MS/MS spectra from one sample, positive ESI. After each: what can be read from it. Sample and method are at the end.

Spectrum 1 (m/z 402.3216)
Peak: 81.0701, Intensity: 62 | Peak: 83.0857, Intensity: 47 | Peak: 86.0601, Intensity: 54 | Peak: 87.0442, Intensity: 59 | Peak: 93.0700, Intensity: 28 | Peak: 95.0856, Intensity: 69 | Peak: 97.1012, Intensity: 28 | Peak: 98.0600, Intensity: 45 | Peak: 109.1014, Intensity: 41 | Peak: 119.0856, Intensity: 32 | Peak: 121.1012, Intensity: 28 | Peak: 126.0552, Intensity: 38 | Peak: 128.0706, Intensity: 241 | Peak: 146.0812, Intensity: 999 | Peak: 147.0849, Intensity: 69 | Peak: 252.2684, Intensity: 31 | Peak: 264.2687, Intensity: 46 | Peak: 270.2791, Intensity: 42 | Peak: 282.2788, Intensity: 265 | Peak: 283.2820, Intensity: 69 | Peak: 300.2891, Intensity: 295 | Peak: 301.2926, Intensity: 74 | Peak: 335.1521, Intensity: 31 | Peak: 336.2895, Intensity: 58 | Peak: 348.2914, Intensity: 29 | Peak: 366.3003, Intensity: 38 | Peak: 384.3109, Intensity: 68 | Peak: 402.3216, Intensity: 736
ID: Tentative composition C22H44NO5+. Retention time: 301 s.
Fragment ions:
81.0701 C6H9+
83.0857 C6H11+
86.0601 C4H8NO+
87.0442 C4H7O2+
95.0856 C7H11+
98.0600 C5H8NO+
109.1014 C8H13+
128.0706 C6H10NO2+
146.0812 C6H12NO3+
264.2687 C18H34N+ (C4H10O5 lost)
270.2791 C17H36NO+ (C5H8O4 lost)
282.2788 C18H36NO+ (C4H8O4 lost)
300.2891 C18H38NO2+ (C4H6O3 lost)
336.2895 C21H38NO2+ (CH6O3 lost)
384.3109 C22H42NO4+ (H2O lost)
402.3216 C22H44NO5+ precursor

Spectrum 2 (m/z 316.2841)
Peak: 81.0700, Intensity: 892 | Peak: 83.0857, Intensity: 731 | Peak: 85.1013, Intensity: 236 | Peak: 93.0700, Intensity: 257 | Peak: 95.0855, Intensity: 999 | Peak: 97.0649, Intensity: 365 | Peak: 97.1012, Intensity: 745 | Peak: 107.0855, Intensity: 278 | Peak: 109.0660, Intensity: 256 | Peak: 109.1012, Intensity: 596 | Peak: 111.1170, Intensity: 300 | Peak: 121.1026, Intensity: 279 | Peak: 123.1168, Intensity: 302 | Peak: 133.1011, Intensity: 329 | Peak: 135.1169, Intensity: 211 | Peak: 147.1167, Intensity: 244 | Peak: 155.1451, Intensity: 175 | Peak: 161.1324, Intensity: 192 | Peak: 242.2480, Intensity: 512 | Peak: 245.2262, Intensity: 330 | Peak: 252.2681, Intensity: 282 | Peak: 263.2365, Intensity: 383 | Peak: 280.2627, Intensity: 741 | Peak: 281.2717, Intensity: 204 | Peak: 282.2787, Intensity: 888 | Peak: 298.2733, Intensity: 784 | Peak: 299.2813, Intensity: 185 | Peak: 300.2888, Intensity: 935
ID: Composition C18H38NO3+; not identified further. Retention time: 302 s.
Fragment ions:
81.0700 C6H9+
83.0857 C6H11+
85.1013 C6H13+
93.0700 C7H9+
95.0855 C7H11+
97.0649 C6H9O+
97.1012 C7H13+
107.0855 C8H11+
109.1012 C8H13+
111.1170 C8H15+
123.1168 C9H15+ (C9H23NO3 lost)
133.1011 C10H13+ (C8H25NO3 lost)
135.1169 C10H15+ (C8H23NO3 lost)
147.1167 C11H15+ (C7H23NO3 lost)
161.1324 C12H17+ (C6H21NO3 lost)
242.2480 C15H32NO+ (C3H6O2 lost)
245.2262 C18H29+ (H9NO3 lost)
252.2681 C17H34N+ (CH2O2 + H2O lost)
263.2365 C18H31O+ (2 H2O + NH3 lost)
280.2627 C18H34NO+ (2 H2O lost)
298.2733 C18H36NO2+ (H2O lost)

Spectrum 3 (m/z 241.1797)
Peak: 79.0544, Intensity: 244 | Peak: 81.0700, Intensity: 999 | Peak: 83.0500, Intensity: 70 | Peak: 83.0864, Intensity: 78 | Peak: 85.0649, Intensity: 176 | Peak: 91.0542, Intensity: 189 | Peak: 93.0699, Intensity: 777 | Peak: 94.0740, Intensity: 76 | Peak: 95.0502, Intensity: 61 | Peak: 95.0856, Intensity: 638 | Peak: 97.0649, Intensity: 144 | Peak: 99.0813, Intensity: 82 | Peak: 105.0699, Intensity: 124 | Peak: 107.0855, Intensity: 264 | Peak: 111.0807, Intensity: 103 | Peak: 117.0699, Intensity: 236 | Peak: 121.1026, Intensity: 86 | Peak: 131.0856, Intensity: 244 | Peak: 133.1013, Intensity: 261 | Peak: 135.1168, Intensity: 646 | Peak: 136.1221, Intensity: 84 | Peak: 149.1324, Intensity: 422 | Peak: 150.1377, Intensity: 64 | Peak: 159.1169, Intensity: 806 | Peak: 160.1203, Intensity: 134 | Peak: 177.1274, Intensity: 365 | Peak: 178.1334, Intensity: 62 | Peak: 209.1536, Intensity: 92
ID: Composition C14H25O3+; not identified further. Retention time: 299 s.
Fragment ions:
79.0544 C6H7+ (C8H18O3 lost)
81.0700 C6H9+ (C8H16O3 lost)
83.0500 C5H7O+ (C9H18O2 lost)
83.0864 C6H11+ (C8H14O3 lost)
85.0649 C5H9O+ (C9H16O2 lost)
91.0542 C7H7+ (C7H18O3 lost)
93.0699 C7H9+ (C7H16O3 lost)
95.0502 C6H7O+ (C8H18O2 lost)
95.0856 C7H11+ (C7H14O3 lost)
97.0649 C6H9O+ (C8H16O2 lost)
99.0813 C6H11O+ (C8H14O2 lost)
105.0699 C8H9+ (C6H16O3 lost)
107.0855 C8H11+ (C6H14O3 lost)
111.0807 C7H11O+ (C7H14O2 lost)
117.0699 C9H9+ (C5H16O3 lost)
131.0856 C10H11+ (C4H14O3 lost)
135.1168 C10H15+ (C4H10O3 lost)
149.1324 C11H17+ (C3H8O3 lost)
159.1169 C12H15+ (C2H10O3 lost)
177.1274 C12H17O+ (C2H8O2 lost)
209.1536 C13H21O2+ (CH4O lost)

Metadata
Organism: Zea mays
MS platform: Q-Exactive
Preparation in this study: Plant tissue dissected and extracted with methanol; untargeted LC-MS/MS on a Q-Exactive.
Material: corn plant tissue
Extract: methanol
Treatment: untreated control
Title: Corn-Bacillus Interaction V
Repository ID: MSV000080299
